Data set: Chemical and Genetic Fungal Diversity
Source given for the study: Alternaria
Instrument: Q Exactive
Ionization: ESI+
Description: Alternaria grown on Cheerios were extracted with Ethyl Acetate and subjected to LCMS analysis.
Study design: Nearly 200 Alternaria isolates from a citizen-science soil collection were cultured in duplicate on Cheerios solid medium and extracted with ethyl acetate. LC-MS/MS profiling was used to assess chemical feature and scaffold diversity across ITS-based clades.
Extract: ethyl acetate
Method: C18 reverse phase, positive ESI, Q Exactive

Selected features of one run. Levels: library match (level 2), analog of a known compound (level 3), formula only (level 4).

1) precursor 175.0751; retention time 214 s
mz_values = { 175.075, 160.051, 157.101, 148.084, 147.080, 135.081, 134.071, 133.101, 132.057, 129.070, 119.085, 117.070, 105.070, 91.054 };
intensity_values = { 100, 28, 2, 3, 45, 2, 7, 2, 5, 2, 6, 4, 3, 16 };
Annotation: Ion formula C11H11O2+; adduct and structure open. Confidence 1.00.
Annotated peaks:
91.054: C7H7+ (C4H4O2 lost)
105.070: C8H9+ (C3H2O2 lost)
117.070: C9H9+ (C2H2O2 lost)
119.085: C9H11+ (C2O2 lost)
129.070: C10H9+ (CH2O2 lost)
132.057: C9H8O+•
147.080: C10H11O+ (CO lost)
160.051: C10H8O2+•
175.075: C11H11O2+ precursor

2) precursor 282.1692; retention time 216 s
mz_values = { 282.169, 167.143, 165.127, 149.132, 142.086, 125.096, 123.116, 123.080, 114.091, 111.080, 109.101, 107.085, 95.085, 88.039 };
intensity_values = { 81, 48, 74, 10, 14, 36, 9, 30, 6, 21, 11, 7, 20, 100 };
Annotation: Ion formula C15H24NO4+; adduct and structure open. Likely class: Carboxylic acids and derivatives. Confidence 0.99.
Annotated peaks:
88.039: C3H6NO2+ (C12H18O2 lost)
95.085: C7H11+ (C8H13NO4 lost)
107.085: C8H11+ (C7H13NO4 lost)
109.101: C8H13+ (C7H11NO4 lost)
111.080: C7H11O+ (C8H13NO3 lost)
114.091: C6H12NO+ (C9H12O3 lost)
123.080: C8H11O+ (C7H13NO3 lost)
123.116: C9H15+ (C6H9NO4 lost)
125.096: C8H13O+ (C7H11NO3 lost)
142.086: C7H12NO2+ (C8H12O2 lost)
149.132: C11H17+ (C4H7NO4 lost)
165.127: C11H17O+ (C4H7NO3 lost)
167.143: C11H19O+ (C4H5NO3 lost)
282.169: C15H24NO4+ precursor

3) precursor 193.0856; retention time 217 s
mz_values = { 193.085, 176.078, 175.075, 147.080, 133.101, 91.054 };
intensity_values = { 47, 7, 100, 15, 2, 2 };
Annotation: C11H13O3+; most likely C11H12O3 as [M+H]+. No structure assigned. Confidence 0.99.
Annotated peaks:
147.080: C10H11O+ (CH2O2 lost)
175.075: C11H11O2+ (H2O lost)
193.085: C11H13O3+ precursor
Structure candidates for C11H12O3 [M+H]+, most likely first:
5-Methylmellein, Cc1ccc(O)c2c1CC(C)OC2=O (0.13)
8-methoxy-3-methyl-3,4-dihydro-1H-2-benzopyran-1-one, COc1cccc2c1C(=O)OC(C)C2 (0.13)
8-hydroxy-3,7-dimethyl-3,4-dihydroisochromen-1-one, Cc1ccc2c(c1O)C(=O)OC(C)C2 (0.05)
8-hydroxy-3,6-dimethyl-3,4-dihydroisochromen-1-one, Cc1cc(O)c2c(c1)CC(C)OC2=O (0.05)
none of these (0.64)

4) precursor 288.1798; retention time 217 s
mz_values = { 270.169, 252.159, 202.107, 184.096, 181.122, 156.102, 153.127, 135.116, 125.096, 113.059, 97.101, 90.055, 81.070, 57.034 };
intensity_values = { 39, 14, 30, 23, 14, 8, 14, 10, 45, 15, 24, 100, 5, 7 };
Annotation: C14H26NO5+; most likely C14H25NO5 as [M+H]+. No structure assigned. Likely class: Carboxylic acids and derivatives. Confidence 0.96.
Annotated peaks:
57.034: C3H5O+
81.070: C6H9+
90.055: C3H8NO2+ (C11H18O3 lost)
97.101: C7H13+ (C7H13NO5 lost)
113.059: C6H9O2+ (C8H17NO3 lost)
125.096: C8H13O+ (C6H13NO4 lost)
135.116: C10H15+ (C4H11NO5 lost)
153.127: C10H17O+ (C4H9NO4 lost)
156.102: C8H14NO2+ (C6H12O3 lost)
181.122: C11H17O2+ (C3H9NO3 lost)
184.096: C9H14NO3+ (C5H12O2 lost)
202.107: C9H16NO4+ (C5H10O lost)
252.159: C14H22NO3+ (2 H2O lost)
270.169: C14H24NO4+ (H2O lost)

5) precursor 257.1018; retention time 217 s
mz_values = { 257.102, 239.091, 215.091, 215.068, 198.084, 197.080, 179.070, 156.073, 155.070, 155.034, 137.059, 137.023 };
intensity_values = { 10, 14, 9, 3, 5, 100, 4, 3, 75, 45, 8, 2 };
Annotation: C12H17O6+; most likely C12H16O6 as [M+H]+. No structure assigned. Confidence 0.86.
Annotated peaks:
137.059: C8H9O2+ (C4H8O4 lost)
155.034: C7H7O4+ (C5H10O2 lost)
155.070: C8H11O3+ (C4H6O3 lost)
197.080: C10H13O4+ (C2H4O2 lost)
215.091: C10H15O5+ (C2H2O lost)
239.091: C12H15O5+ (H2O lost)
257.102: C12H17O6+ precursor

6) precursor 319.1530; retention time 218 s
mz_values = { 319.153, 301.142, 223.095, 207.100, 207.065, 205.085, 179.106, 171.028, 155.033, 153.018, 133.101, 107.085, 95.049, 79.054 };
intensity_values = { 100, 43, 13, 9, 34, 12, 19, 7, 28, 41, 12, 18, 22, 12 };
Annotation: Ion formula C18H23O5+; adduct and structure open. Confidence 1.00.
Annotated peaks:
79.054: C6H7+
95.049: C6H7O+
107.085: C8H11+
133.101: C10H13+ (C8H10O5 lost)
153.018: C7H5O4+ (C11H18O lost)
155.033: C7H7O4+ (C11H16O lost)
171.028: C7H7O5+ (C11H16 lost)
179.106: C11H15O2+ (C7H8O3 lost)
205.085: C12H13O3+ (C6H10O2 lost)
207.065: C11H11O4+ (C7H12O lost)
207.100: C12H15O3+ (C6H8O2 lost)
301.142: C18H21O4+ (H2O lost)
319.153: C18H23O5+ precursor

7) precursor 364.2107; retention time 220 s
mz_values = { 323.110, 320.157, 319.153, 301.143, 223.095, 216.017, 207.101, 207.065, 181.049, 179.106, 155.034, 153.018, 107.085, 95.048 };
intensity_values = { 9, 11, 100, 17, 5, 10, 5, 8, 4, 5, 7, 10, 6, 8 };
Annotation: Ion formula C20H30NO5+; adduct and structure open. Confidence 0.98.
Annotated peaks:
107.085: C8H11+
153.018: C7H5O4+
155.034: C7H7O4+
179.106: C11H15O2+ (C9H15NO3 lost)
181.049: C9H9O4+ (C11H21NO lost)
207.065: C11H11O4+ (C9H19NO lost)
207.101: C12H15O3+ (C8H15NO2 lost)
223.095: C12H15O4+ (C8H15NO lost)
301.143: C18H21O4+ (C2H9NO lost)
319.153: C18H23O5+ (C2H7N lost)

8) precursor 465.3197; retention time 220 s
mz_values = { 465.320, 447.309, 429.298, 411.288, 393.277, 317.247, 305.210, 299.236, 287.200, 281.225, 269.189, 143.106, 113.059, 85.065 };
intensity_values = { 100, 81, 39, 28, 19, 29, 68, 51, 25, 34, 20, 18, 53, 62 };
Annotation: Ion formula C27H45O6+; adduct and structure open. Confidence 1.00.
Annotated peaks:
85.065: C5H9O+
113.059: C6H9O2+
143.106: C8H15O2+
287.200: C19H27O2+ (C8H18O4 lost)
299.236: C21H31O+ (C6H14O5 lost)
305.210: C19H29O3+ (C8H16O3 lost)
317.247: C21H33O2+ (C6H12O4 lost)
393.277: C27H37O2+ (H8O4 lost)
411.288: C27H39O3+ (3 H2O lost)
429.298: C27H41O4+ (2 H2O lost)
447.309: C27H43O5+ (H2O lost)
465.320: C27H45O6+ precursor

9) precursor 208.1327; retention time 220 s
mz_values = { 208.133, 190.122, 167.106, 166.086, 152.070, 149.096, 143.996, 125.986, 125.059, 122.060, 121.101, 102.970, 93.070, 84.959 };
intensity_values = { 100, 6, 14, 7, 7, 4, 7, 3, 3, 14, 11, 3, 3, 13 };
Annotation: Ion formula C12H18NO2+; adduct and structure open. Confidence 0.98.
Annotated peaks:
93.070: C7H9+ (C5H9NO2 lost)
121.101: C9H13+ (C3H5NO2 lost)
122.060: C7H8NO+ (C5H10O lost)
125.059: C7H9O2+ (C5H9N lost)
149.096: C10H13O+ (C2H5NO lost)
152.070: C8H10NO2+ (C4H8 lost)
166.086: C9H12NO2+ (C3H6 lost)
167.106: C10H15O2+ (C2H3N lost)
190.122: C12H16NO+ (H2O lost)
208.133: C12H18NO2+ precursor

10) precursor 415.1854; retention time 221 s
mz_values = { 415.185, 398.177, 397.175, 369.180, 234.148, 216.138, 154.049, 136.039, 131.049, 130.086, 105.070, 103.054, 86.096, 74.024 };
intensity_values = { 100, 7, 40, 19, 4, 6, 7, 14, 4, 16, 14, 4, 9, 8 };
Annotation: C22H27N2O6+; most likely C22H26N2O6 as [M+H]+. No structure assigned. Confidence 0.98.
Annotated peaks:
74.024: C2H4NO2+
86.096: C5H12N+
103.054: C8H7+
105.070: C8H9+
130.086: C6H12NO2+
131.049: C9H7O+
136.039: C7H6NO2+
154.049: C7H8NO3+
216.138: C14H18NO+ (C8H9NO5 lost)
234.148: C14H20NO2+ (C8H7NO4 lost)
369.180: C21H25N2O4+ (CH2O2 lost)
397.175: C22H25N2O5+ (H2O lost)
415.185: C22H27N2O6+ precursor

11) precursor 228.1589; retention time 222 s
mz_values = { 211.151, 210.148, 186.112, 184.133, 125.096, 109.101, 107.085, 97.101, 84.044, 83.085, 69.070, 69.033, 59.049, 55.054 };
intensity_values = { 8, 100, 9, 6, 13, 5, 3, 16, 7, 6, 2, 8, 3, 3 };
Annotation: C12H22NO3+; most likely C12H21NO3 as [M+H]+. No structure assigned. Confidence 0.76.
Annotated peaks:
69.033: C4H5O+ (C8H17NO2 lost)
83.085: C6H11+ (C6H11NO3 lost)
84.044: C4H6NO+ (C8H16O2 lost)
97.101: C7H13+ (C5H9NO3 lost)
109.101: C8H13+ (C4H9NO3 lost)
125.096: C8H13O+ (C4H9NO2 lost)
184.133: C10H18NO2+ (C2H4O lost)
186.112: C9H16NO3+ (C3H6 lost)
210.148: C12H20NO2+ (H2O lost)

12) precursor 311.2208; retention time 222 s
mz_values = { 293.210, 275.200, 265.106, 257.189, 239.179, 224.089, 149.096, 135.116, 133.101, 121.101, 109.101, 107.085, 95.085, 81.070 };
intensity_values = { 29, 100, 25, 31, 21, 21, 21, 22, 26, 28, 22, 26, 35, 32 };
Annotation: Ion formula C18H31O4+; adduct and structure open. Confidence 1.00.
Annotated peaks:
81.070: C6H9+
95.085: C7H11+
107.085: C8H11+
109.101: C8H13+
121.101: C9H13+ (C9H18O4 lost)
133.101: C10H13+ (C8H18O4 lost)
135.116: C10H15+ (C8H16O4 lost)
149.096: C10H13O+ (C8H18O3 lost)
239.179: C18H23+ (H8O4 lost)
257.189: C18H25O+ (3 H2O lost)
275.200: C18H27O2+ (2 H2O lost)
293.210: C18H29O3+ (H2O lost)

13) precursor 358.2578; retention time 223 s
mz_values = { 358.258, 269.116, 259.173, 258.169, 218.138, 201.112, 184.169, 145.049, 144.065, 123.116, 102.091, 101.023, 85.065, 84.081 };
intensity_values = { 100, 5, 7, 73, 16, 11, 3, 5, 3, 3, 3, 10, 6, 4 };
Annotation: C19H36NO5+; most likely C19H35NO5 as [M+H]+. No structure assigned. Confidence 0.99.
Annotated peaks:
84.081: C5H10N+
85.065: C5H9O+
101.023: C4H5O3+
102.091: C5H12NO+
123.116: C9H15+
145.049: C6H9O4+
184.169: C11H22NO+ (C8H14O4 lost)
201.112: C10H17O4+ (C9H19NO lost)
218.138: C10H20NO4+ (C9H16O lost)
258.169: C13H24NO4+ (C6H12O lost)
358.258: C19H36NO5+ precursor
Structure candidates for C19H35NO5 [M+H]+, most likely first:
CCCCOC(=O)CCC(=O)OCCN1C(C)(C)CC(O)CC1(C)C (in silico) (0.20)
CC(C)COC(=O)CCC(=O)OCCN1C(C)(C)CC(O)CC1(C)C (in silico) (0.03)
none of these (0.77)

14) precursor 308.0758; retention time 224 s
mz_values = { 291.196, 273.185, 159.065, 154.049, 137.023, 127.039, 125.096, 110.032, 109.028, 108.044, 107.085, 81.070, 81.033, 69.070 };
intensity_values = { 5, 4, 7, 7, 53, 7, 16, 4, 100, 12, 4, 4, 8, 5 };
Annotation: Ion formula C14H14NO7+; adduct and structure open. Confidence 0.99.
Annotated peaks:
69.070: C5H9+
81.033: C5H5O+
108.044: C6H6NO+
109.028: C6H5O2+ (C8H9NO5 lost)
127.039: C6H7O3+ (C8H7NO4 lost)
137.023: C7H5O3+ (C7H9NO4 lost)
154.049: C7H8NO3+ (C7H6O4 lost)

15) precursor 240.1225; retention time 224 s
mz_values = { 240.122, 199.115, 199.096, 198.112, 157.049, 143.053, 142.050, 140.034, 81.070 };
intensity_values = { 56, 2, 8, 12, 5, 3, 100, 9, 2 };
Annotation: C12H18NO4+; most likely C12H17NO4 as [M+H]+. No structure assigned. Confidence 0.91.
Annotated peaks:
140.034: C6H6NO3+ (C6H12O lost)
142.050: C6H8NO3+ (C6H10O lost)
157.049: C7H9O4+ (C5H9N lost)
198.112: C10H16NO3+ (C2H2O lost)
199.096: C10H15O4+ (C2H3N lost)
240.122: C12H18NO4+ precursor
Structure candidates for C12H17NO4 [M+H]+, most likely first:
Dihydroisoflavipucine, Cc1cc2c(c(=O)[nH]1)OC(C(O)CC(C)C)O2 (0.11)
none of these (0.89)

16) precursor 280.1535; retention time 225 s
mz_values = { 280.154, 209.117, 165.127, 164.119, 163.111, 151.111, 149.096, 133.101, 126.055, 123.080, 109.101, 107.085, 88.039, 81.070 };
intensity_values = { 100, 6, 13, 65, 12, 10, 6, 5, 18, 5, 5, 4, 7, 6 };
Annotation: Ion formula C15H22NO4+; adduct and structure open. Confidence 0.98.
Annotated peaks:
81.070: C6H9+ (C9H13NO4 lost)
88.039: C3H6NO2+ (C12H16O2 lost)
107.085: C8H11+ (C7H11NO4 lost)
109.101: C8H13+ (C7H9NO4 lost)
123.080: C8H11O+ (C7H11NO3 lost)
126.055: C6H8NO2+ (C9H14O2 lost)
133.101: C10H13+ (C5H9NO4 lost)
149.096: C10H13O+ (C5H9NO3 lost)
151.111: C10H15O+ (C5H7NO3 lost)
163.111: C11H15O+ (C4H7NO3 lost)
164.119: C11H16O+•
165.127: C11H17O+ (C4H5NO3 lost)
209.117: C12H17O3+ (C3H5NO lost)
280.154: C15H22NO4+ precursor

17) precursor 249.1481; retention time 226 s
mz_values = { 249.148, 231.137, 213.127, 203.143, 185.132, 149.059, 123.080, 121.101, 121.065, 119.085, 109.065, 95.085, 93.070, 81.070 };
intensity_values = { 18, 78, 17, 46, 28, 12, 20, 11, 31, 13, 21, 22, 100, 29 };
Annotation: C15H21O3+; most likely C15H20O3 as [M+H]+. No structure assigned. Likely class: Prenol lipids. Confidence 0.84.
Annotated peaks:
81.070: C6H9+ (C9H12O3 lost)
93.070: C7H9+ (C8H12O3 lost)
95.085: C7H11+ (C8H10O3 lost)
109.065: C7H9O+ (C8H12O2 lost)
119.085: C9H11+ (C6H10O3 lost)
121.065: C8H9O+ (C7H12O2 lost)
121.101: C9H13+ (C6H8O3 lost)
123.080: C8H11O+ (C7H10O2 lost)
149.059: C9H9O2+ (C6H12O lost)
185.132: C14H17+ (CH2O2 + H2O lost)
203.143: C14H19O+ (CH2O2 lost)
213.127: C15H17O+ (2 H2O lost)
231.137: C15H19O2+ (H2O lost)
249.148: C15H21O3+ precursor

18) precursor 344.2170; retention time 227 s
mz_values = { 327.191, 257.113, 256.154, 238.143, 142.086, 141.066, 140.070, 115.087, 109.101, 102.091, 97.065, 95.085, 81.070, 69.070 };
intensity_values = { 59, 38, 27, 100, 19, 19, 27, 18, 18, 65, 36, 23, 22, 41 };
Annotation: C16H30N3O5+; most likely C16H26N2O5 as [M+NH4]+. No structure assigned. Confidence 0.80.
Annotated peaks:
69.070: C5H9+
81.070: C6H9+
95.085: C7H11+
97.065: C6H9O+
102.091: C5H12NO+
109.101: C8H13+
115.087: C5H11N2O+
140.070: C7H10NO2+
141.066: C6H9N2O2+
142.086: C7H12NO2+
238.143: C13H20NO3+ (C3H10N2O2 lost)
256.154: C13H22NO4+ (C3H8N2O lost)
257.113: C11H17N2O5+ (C5H13N lost)
327.191: C16H27N2O5+ (NH3 lost)

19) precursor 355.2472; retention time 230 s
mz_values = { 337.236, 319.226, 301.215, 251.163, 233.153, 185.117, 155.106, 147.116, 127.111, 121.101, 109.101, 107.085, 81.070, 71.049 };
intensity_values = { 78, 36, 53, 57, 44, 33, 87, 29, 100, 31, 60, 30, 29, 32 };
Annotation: Ion formula C20H35O5+; adduct and structure open. Confidence 0.99.
Annotated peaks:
71.049: C4H7O+
81.070: C6H9+
107.085: C8H11+
109.101: C8H13+
121.101: C9H13+
127.111: C8H15O+
147.116: C11H15+
155.106: C9H15O2+
185.117: C10H17O3+ (C10H18O2 lost)
251.163: C15H23O3+ (C5H12O2 lost)
301.215: C20H29O2+ (3 H2O lost)
319.226: C20H31O3+ (2 H2O lost)
337.236: C20H33O4+ (H2O lost)

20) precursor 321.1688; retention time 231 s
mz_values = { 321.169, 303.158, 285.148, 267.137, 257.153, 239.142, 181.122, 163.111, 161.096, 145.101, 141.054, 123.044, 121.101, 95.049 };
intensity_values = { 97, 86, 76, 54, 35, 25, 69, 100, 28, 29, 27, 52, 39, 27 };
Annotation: C18H25O5+; most likely C18H24O5 as [M+H]+. No structure assigned. Confidence 0.97.
Annotated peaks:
95.049: C6H7O+
121.101: C9H13+
123.044: C7H7O2+ (C11H18O3 lost)
141.054: C7H9O3+ (C11H16O2 lost)
145.101: C11H13+ (C7H12O5 lost)
161.096: C11H13O+ (C7H12O4 lost)
163.111: C11H15O+ (C7H10O4 lost)
181.122: C11H17O2+ (C7H8O3 lost)
239.142: C17H19O+ (CH6O4 lost)
257.153: C17H21O2+ (CH2O2 + H2O lost)
267.137: C18H19O2+ (3 H2O lost)
285.148: C18H21O3+ (2 H2O lost)
303.158: C18H23O4+ (H2O lost)
321.169: C18H25O5+ precursor
Structure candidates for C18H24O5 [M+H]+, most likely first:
CC12CCC3C(CCC4(O)C(O)C(=O)C=CC34O)C1CCC2=O (0.04)
Tricycloalternarene L, CC(CCC(=O)O)C1=CCC2(C)OC3=C(CC12)C(=O)CCC3O (0.03)
Tricycloalternarene a, CC(CCC(=O)O)C1=CCC2(C)OC3=C(CC12)C(=O)C(O)CC3 (0.03)
none of these (0.90)

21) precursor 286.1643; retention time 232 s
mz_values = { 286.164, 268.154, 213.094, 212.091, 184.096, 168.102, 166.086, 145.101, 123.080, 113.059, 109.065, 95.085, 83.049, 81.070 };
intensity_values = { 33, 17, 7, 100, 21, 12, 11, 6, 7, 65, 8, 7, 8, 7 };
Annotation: C14H24NO5+; most likely C14H23NO5 as [M+H]+. No structure assigned. Confidence 0.86.
Annotated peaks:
81.070: C6H9+
83.049: C5H7O+
95.085: C7H11+ (C7H13NO5 lost)
109.065: C7H9O+ (C7H15NO4 lost)
113.059: C6H9O2+ (C8H15NO3 lost)
123.080: C8H11O+ (C6H13NO4 lost)
145.101: C11H13+ (C3H11NO5 lost)
166.086: C9H12NO2+ (C5H12O3 lost)
168.102: C9H14NO2+ (C5H10O3 lost)
184.096: C9H14NO3+ (C5H10O2 lost)
212.091: C10H14NO4+ (C4H10O lost)
268.154: C14H22NO4+ (H2O lost)
286.164: C14H24NO5+ precursor

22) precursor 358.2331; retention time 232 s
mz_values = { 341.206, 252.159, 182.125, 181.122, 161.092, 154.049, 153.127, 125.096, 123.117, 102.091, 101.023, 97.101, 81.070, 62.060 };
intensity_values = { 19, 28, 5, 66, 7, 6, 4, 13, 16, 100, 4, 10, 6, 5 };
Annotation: C17H32N3O5+; most likely C17H28N2O5 as [M+NH4]+. No structure assigned. Confidence 0.76.
Annotated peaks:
62.060: C2H8NO+
81.070: C6H9+
97.101: C7H13+
101.023: C4H5O3+
102.091: C5H12NO+
123.117: C9H15+
125.096: C8H13O+
153.127: C10H17O+
154.049: C7H8NO3+
161.092: C6H13N2O3+ (C11H19NO2 lost)
181.122: C11H17O2+ (C6H15N3O3 lost)
252.159: C14H22NO3+ (C3H10N2O2 lost)
341.206: C17H29N2O5+ (NH3 lost)

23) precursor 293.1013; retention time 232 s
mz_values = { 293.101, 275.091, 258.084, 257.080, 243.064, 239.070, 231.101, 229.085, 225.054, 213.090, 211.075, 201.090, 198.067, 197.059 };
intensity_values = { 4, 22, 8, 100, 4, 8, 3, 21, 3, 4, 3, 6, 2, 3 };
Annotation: [M+H]+ of Altenuene (C15H16O6); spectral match. COc1cc(O)c2c(c1)C1=CC(O)C(O)CC1(C)OC2=O.
Annotated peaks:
197.059: C13H9O2+ (C2H8O4 lost)
201.090: C13H13O2+ (C2H4O4 lost)
211.075: C14H11O2+ (CH6O4 lost)
213.090: C14H13O2+ (CH4O4 lost)
225.054: C14H9O3+ (CH8O3 lost)
229.085: C14H13O3+ (CH2O2 + H2O lost)
231.101: C14H15O3+ (CH2O3 lost)
239.070: C15H11O3+ (3 H2O lost)
257.080: C15H13O4+ (2 H2O lost)
275.091: C15H15O5+ (H2O lost)
293.101: C15H17O6+ precursor

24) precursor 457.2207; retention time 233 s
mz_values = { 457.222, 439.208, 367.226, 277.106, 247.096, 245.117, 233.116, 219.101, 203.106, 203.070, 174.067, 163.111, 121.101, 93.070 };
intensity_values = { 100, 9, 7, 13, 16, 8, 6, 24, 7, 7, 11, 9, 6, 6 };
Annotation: Ion formula C26H33O7+; adduct and structure open. Confidence 0.99.
Annotated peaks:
93.070: C7H9+
121.101: C9H13+
163.111: C11H15O+
174.067: C11H10O2+•
203.070: C12H11O3+
203.106: C13H15O2+
219.101: C13H15O3+
233.116: C14H17O3+
245.117: C15H17O3+
247.096: C14H15O4+
277.106: C15H17O5+ (C11H16O2 lost)
367.226: C24H31O3+ (C2H2O4 lost)
457.222: C26H33O7+ precursor

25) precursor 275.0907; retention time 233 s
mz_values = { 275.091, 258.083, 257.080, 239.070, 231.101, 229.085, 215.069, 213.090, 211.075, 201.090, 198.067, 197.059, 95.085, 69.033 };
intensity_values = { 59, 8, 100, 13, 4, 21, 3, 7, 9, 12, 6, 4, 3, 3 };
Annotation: Ion formula C15H15O5+; adduct and structure open. Likely class: Benzopyrans. Confidence 1.00.
Annotated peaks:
201.090: C13H13O2+ (C2H2O3 lost)
211.075: C14H11O2+ (CH2O2 + H2O lost)
213.090: C14H13O2+ (CH2O3 lost)
229.085: C14H13O3+ (CH2O2 lost)
239.070: C15H11O3+ (2 H2O lost)
257.080: C15H13O4+ (H2O lost)
275.091: C15H15O5+ precursor

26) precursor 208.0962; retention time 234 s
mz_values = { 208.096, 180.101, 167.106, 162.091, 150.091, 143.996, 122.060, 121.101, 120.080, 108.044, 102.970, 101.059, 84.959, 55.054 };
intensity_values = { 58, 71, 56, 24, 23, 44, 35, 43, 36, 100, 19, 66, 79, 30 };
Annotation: Ion formula C11H14NO3+; adduct and structure open. Confidence 0.99.
Annotated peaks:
55.054: C4H7+ (C7H7NO3 lost)
101.059: C5H9O2+ (C6H5NO lost)
108.044: C6H6NO+ (C5H8O2 lost)
120.080: C8H10N+ (C3H4O3 lost)
121.101: C9H13+ (C2HNO3 lost)
122.060: C7H8NO+ (C4H6O2 lost)
150.091: C9H12NO+ (C2H2O2 lost)
162.091: C10H12NO+ (CH2O2 lost)
180.101: C10H14NO2+ (CO lost)
208.096: C11H14NO3+ precursor
Structure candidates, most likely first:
5-[2-formyl-5-(hydroxymethyl)pyrrol-1-yl]pentanoic acid, O=Cc1ccc(CO)n1CCCCC(=O)O as [M+H-H2O]+ (in silico) (0.06)
CC(C)C1C(=O)OCc2ccc(C=O)n21 as [M+H]+ (0.06)
CC(CC(=O)O)Cn1c(C=O)ccc1CO as [M+H-H2O]+ (in silico) (0.03)
none of these (0.85)

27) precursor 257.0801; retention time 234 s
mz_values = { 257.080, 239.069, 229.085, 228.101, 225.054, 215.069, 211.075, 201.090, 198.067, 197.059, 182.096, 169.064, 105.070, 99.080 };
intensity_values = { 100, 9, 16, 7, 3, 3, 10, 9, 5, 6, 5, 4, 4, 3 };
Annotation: Ion formula C15H13O4+; adduct and structure open. Confidence 1.00. May be an in-source fragment of 23.
Annotated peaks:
105.070: C8H9+ (C7H4O4 lost)
169.064: C12H9O+ (C3H4O3 lost)
197.059: C13H9O2+ (C2H4O2 lost)
198.067: C13H10O2+•
201.090: C13H13O2+ (C2O2 lost)
211.075: C14H11O2+ (CH2O2 lost)
215.069: C13H11O3+ (C2H2O lost)
225.054: C14H9O3+ (CH4O lost)
229.085: C14H13O3+ (CO lost)
239.069: C15H11O3+ (H2O lost)
257.080: C15H13O4+ precursor

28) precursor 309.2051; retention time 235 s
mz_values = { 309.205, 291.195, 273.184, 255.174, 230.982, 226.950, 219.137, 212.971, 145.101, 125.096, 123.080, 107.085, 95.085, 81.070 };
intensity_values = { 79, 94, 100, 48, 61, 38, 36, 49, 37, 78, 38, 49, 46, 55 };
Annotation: Ion formula C18H29O4+; adduct and structure open. Confidence 1.00.
Annotated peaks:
81.070: C6H9+
95.085: C7H11+
107.085: C8H11+
123.080: C8H11O+ (C10H18O3 lost)
125.096: C8H13O+ (C10H16O3 lost)
145.101: C11H13+ (C7H16O4 lost)
219.137: C14H19O2+ (C4H10O2 lost)
255.174: C18H23O+ (3 H2O lost)
273.184: C18H25O2+ (2 H2O lost)
291.195: C18H27O3+ (H2O lost)
309.205: C18H29O4+ precursor

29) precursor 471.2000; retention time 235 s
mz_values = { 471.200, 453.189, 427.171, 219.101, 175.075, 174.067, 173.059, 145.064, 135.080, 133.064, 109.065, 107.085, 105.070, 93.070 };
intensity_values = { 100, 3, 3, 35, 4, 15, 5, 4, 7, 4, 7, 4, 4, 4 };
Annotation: Ion formula C26H31O8+; adduct and structure open. Confidence 0.99.
Annotated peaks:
93.070: C7H9+
105.070: C8H9+
107.085: C8H11+
109.065: C7H9O+
133.064: C9H9O+
135.080: C9H11O+
145.064: C10H9O+
173.059: C11H9O2+
174.067: C11H10O2+•
175.075: C11H11O2+
219.101: C13H15O3+
453.189: C26H29O7+ (H2O lost)
471.200: C26H31O8+ precursor

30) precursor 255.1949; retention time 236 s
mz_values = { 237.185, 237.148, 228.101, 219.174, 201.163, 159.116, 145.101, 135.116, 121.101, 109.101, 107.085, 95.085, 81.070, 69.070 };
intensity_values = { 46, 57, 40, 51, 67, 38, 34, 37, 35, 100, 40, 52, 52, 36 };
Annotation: Ion formula C15H27O3+; adduct and structure open. Confidence 1.00.
Annotated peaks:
69.070: C5H9+ (C10H18O3 lost)
81.070: C6H9+ (C9H18O3 lost)
95.085: C7H11+ (C8H16O3 lost)
107.085: C8H11+ (C7H16O3 lost)
109.101: C8H13+ (C7H14O3 lost)
121.101: C9H13+ (C6H14O3 lost)
135.116: C10H15+ (C5H12O3 lost)
159.116: C12H15+ (C3H12O3 lost)
201.163: C15H21+ (3 H2O lost)
219.174: C15H23O+ (2 H2O lost)
237.185: C15H25O2+ (H2O lost)

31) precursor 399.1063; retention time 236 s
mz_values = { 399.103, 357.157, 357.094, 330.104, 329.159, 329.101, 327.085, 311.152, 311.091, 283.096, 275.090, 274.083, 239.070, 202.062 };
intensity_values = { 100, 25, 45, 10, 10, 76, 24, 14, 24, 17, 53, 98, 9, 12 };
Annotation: Not annotated.

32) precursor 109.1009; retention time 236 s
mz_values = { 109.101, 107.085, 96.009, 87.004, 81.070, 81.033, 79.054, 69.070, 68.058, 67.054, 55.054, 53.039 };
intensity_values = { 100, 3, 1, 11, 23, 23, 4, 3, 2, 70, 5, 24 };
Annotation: Ion formula C8H13+; adduct and structure open. Confidence 1.00.
Annotated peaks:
53.039: C4H5+ (C4H8 lost)
55.054: C4H7+ (C4H6 lost)
67.054: C5H7+ (C3H6 lost)
69.070: C5H9+ (C3H4 lost)
79.054: C6H7+ (C2H6 lost)
81.070: C6H9+ (C2H4 lost)
109.101: C8H13+ precursor

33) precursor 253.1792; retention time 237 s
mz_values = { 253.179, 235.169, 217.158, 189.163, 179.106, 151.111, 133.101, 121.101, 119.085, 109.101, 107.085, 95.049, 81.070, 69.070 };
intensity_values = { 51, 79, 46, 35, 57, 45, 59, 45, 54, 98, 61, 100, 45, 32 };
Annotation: Ion formula C15H25O3+; adduct and structure open. Confidence 1.00.
Annotated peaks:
69.070: C5H9+ (C10H16O3 lost)
81.070: C6H9+ (C9H16O3 lost)
95.049: C6H7O+ (C9H18O2 lost)
107.085: C8H11+ (C7H14O3 lost)
109.101: C8H13+ (C7H12O3 lost)
119.085: C9H11+ (C6H14O3 lost)
121.101: C9H13+ (C6H12O3 lost)
133.101: C10H13+ (C5H12O3 lost)
151.111: C10H15O+ (C5H10O2 lost)
179.106: C11H15O2+ (C4H10O lost)
189.163: C14H21+ (CH2O2 + H2O lost)
217.158: C15H21O+ (2 H2O lost)
235.169: C15H23O2+ (H2O lost)
253.179: C15H25O3+ precursor
